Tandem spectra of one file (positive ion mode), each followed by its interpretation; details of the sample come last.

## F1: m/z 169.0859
- [67.0544]=70 = C5H7+ loss of C4H6O3
- [71.0493]=45 = C4H7O+ loss of C5H6O2
- [81.0700]=232 = C6H9+ loss of C3H4O3
- [93.0699]=199 = C7H9+ loss of C2H4O3
- [95.0856]=119 = C7H11+ loss of C2H2O3
- [105.0701]=40 = C8H9+ loss of CH2O2 + H2O
- [107.0856]=999 = C8H11+ loss of CH2O3
- [109.0648]=244 = C7H9O+ loss of C2H4O2
- [109.1013]=286
- [111.0806]=43 = C7H11O+ loss of C2H2O2
- [123.0804]=117 = C8H11O+ loss of CH2O2
- [123.1169]=413
- [133.1013]=191
- [141.0910]=35
- [151.0756]=37
- [151.1119]=589
- [151.1483]=41
- [169.0863]=91 = precursor
Assignment: Ion C9H13O3+, likely [M+H]+ of C9H12O3; structure open. Confidence 0.92. Retention 20.3 min.

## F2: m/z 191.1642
- [57.0702]=209 = C4H9+ loss of C6H14O3
- [59.0494]=999 = C3H7O+ loss of C7H16O2
- [73.0285]=128 = C3H5O2+ loss of C7H18O
- [85.1012]=224 = C6H13+ loss of C4H10O3
- [89.0598]=197 = C4H9O2+ loss of C6H14O
- [95.0856]=135 = C7H11+ loss of C3H12O3
- [107.0704]=120 = C4H11O3+ loss of C6H12
- [107.0855]=123 = C8H11+ loss of C2H12O3
- [121.1014]=168 = C9H13+ loss of CH10O3
- [135.0805]=77
- [135.1169]=386
- [145.0652]=108
- [145.1014]=98
- [149.0967]=61
- [149.1327]=101
- [169.8333]=60
- [173.0598]=176
- [173.0963]=297
Assignment: Ion C10H23O3+, likely [M+H]+ of C10H22O3; structure open. Confidence 0.94. Retention 20.3 min.

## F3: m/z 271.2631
- [57.0702]=232 = C4H9+
- [58.9905]=175
- [71.0856]=255 = C5H11+
- [95.0855]=576 = C7H11+ loss of C10H24O2
- [109.1012]=213 = C8H13+ loss of C9H22O2
- [142.9014]=169
- [162.0758]=167
- [229.2167]=320 = C14H29O2+ loss of C3H6
- [254.1128]=317
- [271.2632]=999 = precursor
Assignment: Ion C17H35O2+, likely [M+H]+ of C17H34O2; structure open. Confidence 0.96. Retention 20.3 min.
Ranked candidates for C17H34O2 [M+H]+: Isopropyl myristate, CCCCCCCCCCCCCC(=O)OC(C)C, p=0.44; methyl 4,13-dimethyltetradecanoate, COC(=O)CCC(C)CCCCCCCCC(C)C, p=0.06; 4,8-dimethyl-pentadecanoic acid, CCCCCCCC(C)CCCC(C)CCC(=O)O, p=0.04; none of these, p=0.46

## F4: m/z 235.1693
- [57.0702]=51 = C4H9+ loss of C11H14O2
- [67.9130]=17
- [84.0352]=19
- [101.0598]=77 = C5H9O2+ loss of C10H14
- [109.1012]=23 = C8H13+ loss of C7H10O2
- [123.1162]=19 = C9H15+ loss of C6H8O2
- [161.0961]=42 = C11H13O+ loss of C4H10O
- [177.1638]=25 = C13H21+ loss of C2H2O2
- [177.9176]=19
- [179.1067]=130 = C11H15O2+ loss of C4H8
- [193.1225]=22 = C12H17O2+ loss of C3H6
- [217.1953]=68
- [218.1110]=30
- [235.1694]=999 = precursor
Assignment: Ion C15H23O2+, likely [M+H]+ of C15H22O2; structure open. Confidence 0.95. Retention 20.6 min.
Ranked candidates for C15H22O2 [M+H]+: 3,5-Ditert-butyl-4-hydroxybenzaldehyde, CC(C)(C)c1cc(C=O)cc(C(C)(C)C)c1O, p=0.36; 3,5-Di-tert-butylsalicylaldehyde, CC(C)(C)c1cc(C=O)c(O)c(C(C)(C)C)c1, p=0.07; none of these, p=0.57

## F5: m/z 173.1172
- [57.0701]=141 = C4H9+ loss of C5H8O3
- [67.0544]=515 = C5H7+ loss of C4H10O3
- [71.0492]=208 = C4H7O+ loss of C5H10O2
- [85.0647]=155 = C5H9O+ loss of C4H8O2
- [89.0597]=166 = C4H9O2+ loss of C5H8O
- [95.0490]=265 = C6H7O+ loss of C3H10O2
- [95.0856]=999 = C7H11+ loss of C2H6O3
- [109.1013]=995 = C8H13+ loss of CH2O2 + H2O
- [113.0598]=390 = C6H9O2+ loss of C3H8O
- [117.0910]=182 = C6H13O2+ loss of C3H4O
- [127.1118]=191 = C8H15O+ loss of CH2O2
- [137.0961]=202 = C9H13O+ loss of 2 H2O
- [145.1013]=159
- [149.9614]=202
- [155.0703]=290
- [155.1067]=353 = C9H15O2+ loss of H2O
- [167.9719]=148
- [173.1168]=199 = precursor
Assignment: Ion C9H17O3+, likely [M+H]+ of C9H16O3; structure open. Confidence 0.96. Retention 21.1 min.

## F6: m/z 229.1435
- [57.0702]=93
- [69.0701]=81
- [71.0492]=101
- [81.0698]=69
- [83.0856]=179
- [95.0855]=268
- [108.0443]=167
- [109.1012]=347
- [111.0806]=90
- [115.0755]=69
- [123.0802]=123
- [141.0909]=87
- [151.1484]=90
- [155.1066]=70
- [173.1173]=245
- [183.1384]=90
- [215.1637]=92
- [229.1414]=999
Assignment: No confident match or formula. Retention 20.8 min.

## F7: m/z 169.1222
- [67.0543]=66 = C5H7+ loss of C5H10O2
- [69.0700]=40
- [71.0492]=48 = C4H7O+ loss of C6H10O
- [81.0699]=193 = C6H9+ loss of C4H8O2
- [93.0699]=180 = C7H9+ loss of C3H8O2
- [95.0856]=158 = C7H11+ loss of C3H6O2
- [105.0699]=41 = C8H9+ loss of C2H8O2
- [107.0856]=999 = C8H11+ loss of C2H6O2
- [109.0648]=240 = C7H9O+ loss of C3H8O
- [109.1012]=311 = C8H13+ loss of C2H4O2
- [111.0805]=52 = C7H11O+ loss of C3H6O
- [123.0805]=127 = C8H11O+ loss of C2H6O
- [123.1169]=378 = C9H15+ loss of CH2O2
- [127.0753]=44 = C7H11O2+ loss of C3H6
- [133.1012]=162 = C10H13+ loss of 2 H2O
- [151.0751]=41
- [151.1118]=526 = C10H15O+ loss of H2O
- [169.1223]=214 = precursor
Assignment: Ion C10H17O2+, likely [M+H]+ of C10H16O2; structure open. Confidence 0.96. Retention 20.9 min.

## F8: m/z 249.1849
- [57.0702]=52 = C4H9+ loss of C12H16O2
- [59.0494]=99 = C3H7O+ loss of C13H18O
- [77.0176]=26
- [121.1012]=34 = C9H13+ loss of C7H12O2
- [137.0599]=114 = C8H9O2+ loss of C8H16
- [147.1171]=38 = C11H15+ loss of C5H10O2
- [150.0674]=62
- [161.0962]=785 = C11H13O+ loss of C5H12O
- [176.1195]=97 = C12H16O+•
- [189.1636]=33 = C14H21+ loss of C2H4O2
- [190.0178]=35
- [193.1225]=51 = C12H17O2+ loss of C4H8
- [203.1798]=40 = C15H23+ loss of CH2O2
- [212.0781]=29
- [226.8814]=34
- [231.1738]=45 = C16H23O+ loss of H2O
- [249.1851]=999 = precursor
Assignment: The ion is C16H25O2+. Confidence 0.98. Retention 20.9 min.

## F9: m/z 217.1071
- [55.0546]=48 = C4H7+ loss of C6H10O5
- [69.0700]=222 = C5H9+ loss of C5H8O5
- [71.0856]=41 = C5H11+ loss of C5H6O5
- [83.0492]=55 = C5H7O+ loss of C5H10O4
- [83.0855]=43 = C6H11+ loss of C4H6O5
- [89.0597]=119 = C4H9O2+ loss of C6H8O3
- [97.1012]=37 = C7H13+ loss of C3H4O5
- [101.0598]=60 = C5H9O2+ loss of C5H8O3
- [111.0441]=290 = C6H7O2+ loss of C4H10O3
- [111.1169]=454 = C8H15+ loss of C2H2O5
- [125.0964]=80 = C8H13O+ loss of C2H4O4
- [129.0547]=177 = C6H9O3+ loss of C4H8O2
- [129.1275]=57 = C8H17O+ loss of C2O4
- [155.0703]=572 = C8H11O3+ loss of C2H6O2
- [173.0809]=831 = C8H13O4+ loss of C2H4O
- [199.0966]=91 = C10H15O4+ loss of H2O
- [203.1279]=87
- [217.1067]=999 = precursor
Assignment: Best ion formula, uncertain: C10H17O5+. Confidence 0.82. Retention 20.1 min.

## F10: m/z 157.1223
- [55.0545]=258 = C4H7+ loss of C5H10O2
- [67.0544]=82 = C5H7+ loss of C4H10O2
- [69.0700]=999 = C5H9+ loss of C4H8O2
- [79.0543]=144 = C6H7+ loss of C3H10O2
- [81.0699]=318 = C6H9+ loss of C3H8O2
- [83.0491]=144 = C5H7O+ loss of C4H10O
- [83.0855]=250 = C6H11+ loss of C3H6O2
- [93.0699]=439 = C7H9+ loss of C2H8O2
- [95.0855]=311 = C7H11+ loss of C2H6O2
- [97.0648]=445 = C6H9O+ loss of C3H8O
- [97.1012]=566 = C7H13+ loss of C2H4O2
- [99.0804]=82 = C6H11O+ loss of C3H6O
- [111.0804]=427 = C7H11O+ loss of C2H6O
- [111.1168]=417 = C8H15+ loss of CH2O2
- [121.1012]=566 = C9H13+ loss of 2 H2O
- [139.0753]=623
- [139.1118]=972 = C9H15O+ loss of H2O
- [157.1223]=363 = precursor
Assignment: Ion C9H17O2+, likely [M+H]+ of C9H16O2; structure open. Class: Lactones. Confidence 0.94. Retention 20.7 min.
Ranked candidates for C9H16O2 [M+H]+: Hept-trans-2-en-1-yl acetate, CCCCC=CCOC(C)=O, p=0.03; hex-2-en-1-yl propanoate, CCCC=CCOC(=O)CC, p=0.03; Delta-nonalactone, CCCCC1CCCC(=O)O1, p=0.03; Allyl hexanoate, C=CCOC(=O)CCCCC, p=0.03; none of these, p=0.88

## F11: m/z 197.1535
- [57.0702]=290 = C4H9+ loss of C8H12O2
- [81.0699]=197 = C6H9+ loss of C6H12O2
- [95.0855]=335 = C7H11+ loss of C5H10O2
- [105.0335]=268
- [109.1012]=261 = C8H13+ loss of C4H8O2
- [121.1013]=154 = C9H13+ loss of C3H8O2
- [123.0804]=218 = C8H11O+ loss of C4H10O
- [123.1168]=204 = C9H15+ loss of C3H6O2
- [135.1168]=102 = C10H15+ loss of C2H6O2
- [137.0961]=211 = C9H13O+ loss of C3H8O
- [137.1325]=131 = C10H17+ loss of C2H4O2
- [141.0913]=363 = C8H13O2+ loss of C4H8
- [151.1123]=111 = C10H15O+ loss of C2H6O
- [151.1481]=132 = C11H19+ loss of CH2O2
- [161.1324]=166 = C12H17+ loss of 2 H2O
- [179.1067]=179
- [179.1428]=210 = C12H19O+ loss of H2O
- [197.1537]=999 = precursor
Assignment: The ion is C12H21O2+. Confidence 0.99. Retention 20.1 min.

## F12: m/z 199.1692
- [55.0545]=83 = C4H7+ loss of C8H16O2
- [57.0702]=73 = C4H9+ loss of C8H14O2
- [69.0700]=844 = C5H9+ loss of C7H14O2
- [83.0856]=177 = C6H11+ loss of C6H12O2
- [97.1014]=142 = C7H13+ loss of C5H10O2
- [107.0855]=84 = C8H11+ loss of C4H12O2
- [111.0806]=110 = C7H11O+ loss of C5H12O
- [111.1169]=999 = C8H15+ loss of C4H8O2
- [121.1013]=126 = C9H13+ loss of C3H10O2
- [123.0804]=94
- [123.1167]=80 = C9H15+ loss of C3H8O2
- [125.0962]=57 = C8H13O+ loss of C4H10O
- [135.1168]=65 = C10H15+ loss of C2H8O2
- [139.0755]=58
- [163.1479]=144 = C12H19+ loss of 2 H2O
- [181.1224]=87
- [181.1585]=88 = C12H21O+ loss of H2O
- [199.1696]=133 = precursor
Assignment: Ion C12H23O2+, likely [M+H]+ of C12H22O2; structure open. Confidence 0.70. Retention 20.1 min.

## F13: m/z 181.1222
- [81.0700]=52 = C6H9+ loss of C5H8O2
- [90.0631]=51
- [93.0700]=70 = C7H9+ loss of C4H8O2
- [95.0857]=70 = C7H11+ loss of C4H6O2
- [107.0704]=52
- [107.0857]=101 = C8H11+ loss of C3H6O2
- [108.0738]=71
- [111.0805]=60 = C7H11O+ loss of C4H6O
- [121.1012]=209 = C9H13+ loss of C2H4O2
- [123.0804]=449 = C8H11O+ loss of C3H6O
- [123.1170]=51 = C9H15+ loss of C2H2O2
- [135.1169]=170 = C10H15+ loss of CH2O2
- [145.1014]=60 = C11H13+ loss of 2 H2O
- [163.0755]=62
- [163.1119]=142 = C11H15O+ loss of H2O
- [163.1481]=163
- [164.1366]=122
- [181.1222]=999 = precursor
Assignment: The ion is C11H17O2+. Confidence 1.00. Retention 20.1 min.

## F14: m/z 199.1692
- [55.0545]=78 = C4H7+ loss of C8H16O2
- [57.0702]=83 = C4H9+ loss of C8H14O2
- [69.0700]=836 = C5H9+ loss of C7H14O2
- [71.0493]=69 = C4H7O+ loss of C8H16O
- [81.0699]=91 = C6H9+ loss of C6H14O2
- [83.0856]=219 = C6H11+ loss of C6H12O2
- [97.1012]=197 = C7H13+ loss of C5H10O2
- [107.0856]=99 = C8H11+ loss of C4H12O2
- [111.0805]=86 = C7H11O+ loss of C5H12O
- [111.1169]=999 = C8H15+ loss of C4H8O2
- [121.1013]=109 = C9H13+ loss of C3H10O2
- [123.0804]=82
- [123.1167]=82 = C9H15+ loss of C3H8O2
- [153.1275]=67 = C10H17O+ loss of C2H6O
- [163.1482]=314 = C12H19+ loss of 2 H2O
- [181.1225]=82
- [181.1588]=172 = C12H21O+ loss of H2O
- [199.1696]=147 = precursor
Assignment: Ion C12H23O2+, likely [M+H]+ of C12H22O2; structure open. Confidence 0.96. Retention 20.5 min.

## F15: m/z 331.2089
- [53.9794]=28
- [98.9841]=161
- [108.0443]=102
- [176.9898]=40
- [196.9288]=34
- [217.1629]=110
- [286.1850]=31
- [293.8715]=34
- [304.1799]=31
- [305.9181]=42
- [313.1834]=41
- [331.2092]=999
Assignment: Not annotated. Retention 20.1 min.

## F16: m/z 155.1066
- [67.0544]=350 = C5H7+ loss of C4H8O2
- [69.0699]=75 = C5H9+ loss of C4H6O2
- [71.0492]=120 = C4H7O+ loss of C5H8O
- [81.0699]=305 = C6H9+ loss of C3H6O2
- [85.0648]=66 = C5H9O+ loss of C4H6O
- [93.0699]=123 = C7H9+ loss of C2H6O2
- [95.0491]=95 = C6H7O+ loss of C3H8O
- [95.0856]=631 = C7H11+ loss of C2H4O2
- [97.0649]=105 = C6H9O+ loss of C3H6O
- [98.9841]=126
- [99.0440]=63 = C5H7O2+ loss of C4H8
- [109.0647]=83 = C7H9O+ loss of C2H6O
- [109.1012]=999 = C8H13+ loss of CH2O2
- [119.0857]=138 = C9H11+ loss of 2 H2O
- [131.9742]=96
- [137.0962]=397 = C9H13O+ loss of H2O
- [137.1326]=145
- [155.1067]=318 = precursor
Assignment: The ion is C9H15O2+. Confidence 1.00. Retention 20.8 min.

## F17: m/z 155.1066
- [57.0338]=55 = C3H5O+ loss of C6H10O
- [67.0544]=367 = C5H7+ loss of C4H8O2
- [69.0700]=82 = C5H9+ loss of C4H6O2
- [71.0492]=81 = C4H7O+ loss of C5H8O
- [81.0700]=319 = C6H9+ loss of C3H6O2
- [85.0648]=57 = C5H9O+ loss of C4H6O
- [93.0700]=142 = C7H9+ loss of C2H6O2
- [95.0493]=84 = C6H7O+ loss of C3H8O
- [95.0856]=670 = C7H11+ loss of C2H4O2
- [97.0649]=79 = C6H9O+ loss of C3H6O
- [109.0650]=98 = C7H9O+ loss of C2H6O
- [109.1013]=999 = C8H13+ loss of CH2O2
- [113.9638]=79
- [119.0856]=156 = C9H11+ loss of 2 H2O
- [131.9743]=123
- [137.0963]=403 = C9H13O+ loss of H2O
- [137.1324]=136
- [155.1067]=326 = precursor
Assignment: Ion C9H15O2+, likely [M+H]+ of C9H14O2; structure open. Confidence 0.82. Retention 20.5 min.
Ranked candidates for C9H14O2 [M+H]+: 5-pent-1-enyloxolan-2-one, CCCC=CC1CCC(=O)O1, p=0.18; none of these, p=0.82

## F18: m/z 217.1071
- [55.0546]=35 = C4H7+ loss of C6H10O5
- [69.0700]=209 = C5H9+ loss of C5H8O5
- [83.0492]=31 = C5H7O+ loss of C5H10O4
- [89.0599]=107 = C4H9O2+ loss of C6H8O3
- [97.1013]=48 = C7H13+ loss of C3H4O5
- [101.0598]=65 = C5H9O2+ loss of C5H8O3
- [111.0441]=250 = C6H7O2+ loss of C4H10O3
- [111.1169]=367 = C8H15+ loss of C2H2O5
- [125.0960]=88 = C8H13O+ loss of C2H4O4
- [129.0547]=139 = C6H9O3+ loss of C4H8O2
- [129.1274]=44 = C8H17O+ loss of C2O4
- [135.0806]=37 = C9H11O+ loss of CH6O4
- [155.0703]=565 = C8H11O3+ loss of C2H6O2
- [173.0809]=663 = C8H13O4+ loss of C2H4O
- [199.0965]=80 = C10H15O4+ loss of H2O
- [203.1276]=89
- [214.7937]=103
- [217.1064]=999 = precursor
Assignment: Best ion formula, uncertain: C10H17O5+. Confidence 0.82. Retention 20.8 min.

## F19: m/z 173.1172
- [67.0544]=538 = C5H7+ loss of C4H10O3
- [69.0700]=174 = C5H9+ loss of C4H8O3
- [71.0492]=308 = C4H7O+ loss of C5H10O2
- [89.0597]=137 = C4H9O2+ loss of C5H8O
- [95.0492]=187 = C6H7O+ loss of C3H10O2
- [95.0856]=917 = C7H11+ loss of C2H6O3
- [109.1013]=999 = C8H13+ loss of CH2O2 + H2O
- [113.0599]=395 = C6H9O2+ loss of C3H8O
- [113.0962]=163 = C7H13O+ loss of C2H4O2
- [117.0910]=274 = C6H13O2+ loss of C3H4O
- [127.0755]=139 = C7H11O2+ loss of C2H6O
- [127.1117]=165 = C8H15O+ loss of CH2O2
- [137.0963]=240 = C9H13O+ loss of 2 H2O
- [149.9615]=290
- [155.0703]=358
- [155.1067]=291 = C9H15O2+ loss of H2O
- [167.9722]=172
- [173.1172]=142 = precursor
Assignment: Ion C9H17O3+, likely [M+H]+ of C9H16O3; structure open. Confidence 0.96. Retention 20.4 min.

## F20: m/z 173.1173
- [67.0543]=486 = C5H7+ loss of C4H10O3
- [71.0493]=207 = C4H7O+ loss of C5H10O2
- [81.0700]=195 = C6H9+ loss of C3H8O3
- [85.0648]=176 = C5H9O+ loss of C4H8O2
- [95.0493]=249 = C6H7O+ loss of C3H10O2
- [95.0856]=909 = C7H11+ loss of C2H6O3
- [109.1013]=999 = C8H13+ loss of CH2O2 + H2O
- [111.0442]=141 = C6H7O2+ loss of C3H10O
- [113.0598]=380 = C6H9O2+ loss of C3H8O
- [117.0911]=303 = C6H13O2+ loss of C3H4O
- [127.1119]=191 = C8H15O+ loss of CH2O2
- [137.0966]=188 = C9H13O+ loss of 2 H2O
- [145.1013]=147
- [149.9619]=234
- [155.0703]=357
- [155.1067]=224 = C9H15O2+ loss of H2O
- [167.9722]=217
- [173.1173]=224 = precursor
Assignment: The ion is C9H17O3+. Confidence 1.00. Retention 20.7 min.

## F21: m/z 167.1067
- [93.0701]=83 = C7H9+ loss of C3H6O2
- [97.0285]=60 = C5H5O2+ loss of C5H10
- [105.0336]=73 = C7H5O+ loss of C3H10O
- [107.0492]=60 = C7H7O+ loss of C3H8O
- [107.0856]=240 = C8H11+ loss of C2H4O2
- [109.0652]=97 = C7H9O+ loss of C3H6O
- [111.0207]=143
- [111.0807]=51 = C7H11O+ loss of C3H4O
- [121.0650]=62 = C8H9O+ loss of C2H6O
- [121.1012]=248 = C9H13+ loss of CH2O2
- [125.0963]=69 = C8H13O+ loss of C2H2O
- [139.0756]=100 = C8H11O2+ loss of C2H4
- [139.1120]=50 = C9H15O+ loss of CO
- [149.0236]=108
- [149.0449]=61
- [149.0963]=175 = C10H13O+ loss of H2O
- [149.1327]=129
- [167.1068]=999 = precursor
Assignment: The ion is C10H15O2+. May be an in-source fragment. Confidence 1.00. Retention 20.3 min.

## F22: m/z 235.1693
- [57.0701]=37 = C4H9+ loss of C11H14O2
- [58.0734]=13
- [95.0855]=22 = C7H11+ loss of C8H12O2
- [101.0598]=68 = C5H9O2+ loss of C10H14
- [109.1013]=24 = C8H13+ loss of C7H10O2
- [135.1167]=15 = C10H15+ loss of C5H8O2
- [161.1331]=16 = C12H17+ loss of C3H6O2
- [179.1066]=135 = C11H15O2+ loss of C4H8
- [191.1794]=188 = C14H23+ loss of CO2
- [193.1223]=23 = C12H17O2+ loss of C3H6
- [217.1954]=87
- [218.1105]=26
- [235.1694]=999 = precursor
Assignment: Ion C15H23O2+, likely [M+H]+ of C15H22O2; structure open. Confidence 0.94. Retention 20.2 min.

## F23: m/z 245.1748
- [69.0701]=90 = C5H9+ loss of C8H16O4
- [87.0441]=55 = C4H7O2+ loss of C9H18O2
- [95.0856]=43 = C7H11+ loss of C6H14O4
- [97.0650]=60 = C6H9O+ loss of C7H16O3
- [107.0858]=86 = C8H11+ loss of C5H14O4
- [109.1011]=56 = C8H13+ loss of C5H12O4
- [111.1170]=48 = C8H15+ loss of C5H10O4
- [115.0391]=123 = C5H7O3+ loss of C8H18O
- [121.1013]=61 = C9H13+ loss of C4H12O4
- [135.1169]=546 = C10H15+ loss of C3H10O4
- [145.1017]=77 = C11H13+ loss of C2H12O4
- [153.1275]=588 = C10H17O+ loss of C3H8O3
- [163.1117]=178 = C11H15O+ loss of C2H10O3
- [181.1224]=81 = C11H17O2+ loss of C2H8O2
- [185.1538]=80 = C11H21O2+ loss of C2H4O2
- [221.2423]=41
- [231.1592]=999 = C12H23O4+ loss of CH2
- [245.1761]=44 = precursor
Assignment: Ion C13H25O4+, likely [M+H]+ of C13H24O4; structure open. Class: Fatty Acyls. Confidence 0.98. Retention 20.6 min.
Ranked candidates for C13H24O4 [M+H]+: Dimethyl undecanedioate, COC(=O)CCCCCCCCCC(=O)OC, p=0.14; 12-methoxy-12-oxododecanoic acid, COC(=O)CCCCCCCCCCC(=O)O, p=0.04; none of these, p=0.82

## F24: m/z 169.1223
- [67.0543]=62 = C5H7+ loss of C5H10O2
- [71.0492]=47 = C4H7O+ loss of C6H10O
- [81.0700]=203 = C6H9+ loss of C4H8O2
- [93.0699]=156 = C7H9+ loss of C3H8O2
- [95.0856]=179 = C7H11+ loss of C3H6O2
- [105.0699]=39
- [107.0856]=999 = C8H11+ loss of C2H6O2
- [109.0648]=252 = C7H9O+ loss of C3H8O
- [109.1012]=326 = C8H13+ loss of C2H4O2
- [111.0440]=38
- [111.0803]=39
- [123.0806]=119 = C8H11O+ loss of C2H6O
- [123.1169]=356 = C9H15+ loss of CH2O2
- [133.1012]=175 = C10H13+ loss of 2 H2O
- [151.0752]=42
- [151.1118]=554 = C10H15O+ loss of H2O
- [151.1483]=38
- [169.1223]=214 = precursor
Assignment: Ion C10H17O2+, likely [M+H]+ of C10H16O2; structure open. Confidence 0.97. Retention 20.6 min.

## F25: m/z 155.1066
- [67.0544]=366 = C5H7+ loss of C4H8O2
- [69.0700]=82 = C5H9+ loss of C4H6O2
- [71.0492]=94 = C4H7O+ loss of C5H8O
- [81.0700]=288 = C6H9+ loss of C3H6O2
- [85.0648]=85 = C5H9O+ loss of C4H6O
- [93.0699]=127 = C7H9+ loss of C2H6O2
- [95.0494]=87 = C6H7O+ loss of C3H8O
- [95.0856]=661 = C7H11+ loss of C2H4O2
- [97.0647]=72 = C6H9O+ loss of C3H6O
- [99.0441]=76 = C5H7O2+ loss of C4H8
- [109.0649]=100 = C7H9O+ loss of C2H6O
- [109.1013]=999 = C8H13+ loss of CH2O2
- [113.9639]=71
- [119.0856]=147 = C9H11+ loss of 2 H2O
- [131.9743]=113
- [137.0962]=392 = C9H13O+ loss of H2O
- [137.1327]=125
- [155.1068]=287 = precursor
Assignment: Ion C9H15O2+, likely [M+H]+ of C9H14O2; structure open. Confidence 0.82. Retention 20.1 min.
Ranked candidates for C9H14O2 [M+H]+: 5-pent-1-enyloxolan-2-one, CCCC=CC1CCC(=O)O1, p=0.18; none of these, p=0.82

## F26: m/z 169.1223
- [67.0544]=44 = C5H7+ loss of C5H10O2
- [69.0700]=41 = C5H9+ loss of C5H8O2
- [79.0543]=34
- [81.0700]=222 = C6H9+ loss of C4H8O2
- [93.0700]=180 = C7H9+ loss of C3H8O2
- [95.0492]=39
- [95.0855]=149 = C7H11+ loss of C3H6O2
- [105.0698]=52 = C8H9+ loss of C2H8O2
- [107.0856]=999 = C8H11+ loss of C2H6O2
- [109.0649]=247 = C7H9O+ loss of C3H8O
- [109.1013]=295 = C8H13+ loss of C2H4O2
- [111.0804]=37
- [123.0805]=131 = C8H11O+ loss of C2H6O
- [123.1169]=463 = C9H15+ loss of CH2O2
- [133.1012]=178 = C10H13+ loss of 2 H2O
- [151.0753]=60
- [151.1119]=586 = C10H15O+ loss of H2O
- [169.1224]=241 = precursor
Assignment: Ion C10H17O2+, likely [M+H]+ of C10H16O2; structure open. Confidence 0.96. Retention 20.2 min.

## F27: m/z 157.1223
- [55.0545]=263 = C4H7+ loss of C5H10O2
- [57.0702]=107 = C4H9+ loss of C5H8O2
- [67.0543]=108 = C5H7+ loss of C4H10O2
- [69.0700]=999 = C5H9+ loss of C4H8O2
- [79.0543]=127 = C6H7+ loss of C3H10O2
- [81.0699]=329 = C6H9+ loss of C3H8O2
- [83.0492]=161 = C5H7O+ loss of C4H10O
- [83.0856]=253 = C6H11+ loss of C3H6O2
- [93.0700]=437 = C7H9+ loss of C2H8O2
- [95.0856]=332 = C7H11+ loss of C2H6O2
- [97.0649]=459 = C6H9O+ loss of C3H8O
- [97.1012]=589 = C7H13+ loss of C2H4O2
- [111.0805]=467 = C7H11O+ loss of C2H6O
- [111.1169]=430 = C8H15+ loss of CH2O2
- [121.1012]=551 = C9H13+ loss of 2 H2O
- [139.0755]=623
- [139.1118]=904 = C9H15O+ loss of H2O
- [157.1225]=296 = precursor
Assignment: Ion C9H17O2+, likely [M+H]+ of C9H16O2; structure open. Class: Lactones. Confidence 0.94. Retention 20.4 min.
Ranked candidates for C9H16O2 [M+H]+: Hept-trans-2-en-1-yl acetate, CCCCC=CCOC(C)=O, p=0.03; hex-2-en-1-yl propanoate, CCCC=CCOC(=O)CC, p=0.03; Delta-nonalactone, CCCCC1CCCC(=O)O1, p=0.03; Allyl hexanoate, C=CCOC(=O)CCCCC, p=0.03; none of these, p=0.88

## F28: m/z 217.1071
- [55.0546]=40 = C4H7+ loss of C6H10O5
- [69.0700]=225 = C5H9+ loss of C5H8O5
- [71.0855]=30
- [83.0856]=42 = C6H11+ loss of C4H6O5
- [89.0598]=125 = C4H9O2+ loss of C6H8O3
- [97.1012]=62 = C7H13+ loss of C3H4O5
- [101.0597]=53 = C5H9O2+ loss of C5H8O3
- [111.0441]=305 = C6H7O2+ loss of C4H10O3
- [111.1169]=431 = C8H15+ loss of C2H2O5
- [125.0961]=110 = C8H13O+ loss of C2H4O4
- [129.0546]=163 = C6H9O3+ loss of C4H8O2
- [129.1276]=61 = C8H17O+ loss of C2O4
- [147.0650]=32
- [155.0704]=608 = C8H11O3+ loss of C2H6O2
- [173.0809]=815 = C8H13O4+ loss of C2H4O
- [199.0966]=75 = C10H15O4+ loss of H2O
- [203.1278]=102
- [217.1066]=999 = precursor
Assignment: Best ion formula, uncertain: C10H17O5+. Confidence 0.82. Retention 20.5 min.

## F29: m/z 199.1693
- [55.0545]=125 = C4H7+ loss of C8H16O2
- [69.0700]=882 = C5H9+ loss of C7H14O2
- [81.0699]=53 = C6H9+ loss of C6H14O2
- [83.0855]=248 = C6H11+ loss of C6H12O2
- [93.0698]=65 = C7H9+ loss of C5H14O2
- [95.0854]=62 = C7H11+ loss of C5H12O2
- [97.0649]=67 = C6H9O+ loss of C6H14O
- [97.1011]=123 = C7H13+ loss of C5H10O2
- [111.1169]=999 = C8H15+ loss of C4H8O2
- [121.1013]=118 = C9H13+ loss of C3H10O2
- [123.0805]=62
- [135.1166]=76 = C10H15+ loss of C2H8O2
- [153.1277]=57 = C10H17O+ loss of C2H6O
- [163.1479]=205 = C12H19+ loss of 2 H2O
- [181.0862]=98
- [181.1224]=108
- [181.1586]=97 = C12H21O+ loss of H2O
- [199.1691]=118 = precursor
Assignment: Ion C12H23O2+, likely [M+H]+ of C12H22O2; structure open. Confidence 0.95. Retention 20.8 min.

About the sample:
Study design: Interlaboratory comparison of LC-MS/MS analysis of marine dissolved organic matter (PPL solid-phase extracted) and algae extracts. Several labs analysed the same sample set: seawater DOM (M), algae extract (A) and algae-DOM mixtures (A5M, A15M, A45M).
Method: laboratory 24
Run type: blank
Dataset: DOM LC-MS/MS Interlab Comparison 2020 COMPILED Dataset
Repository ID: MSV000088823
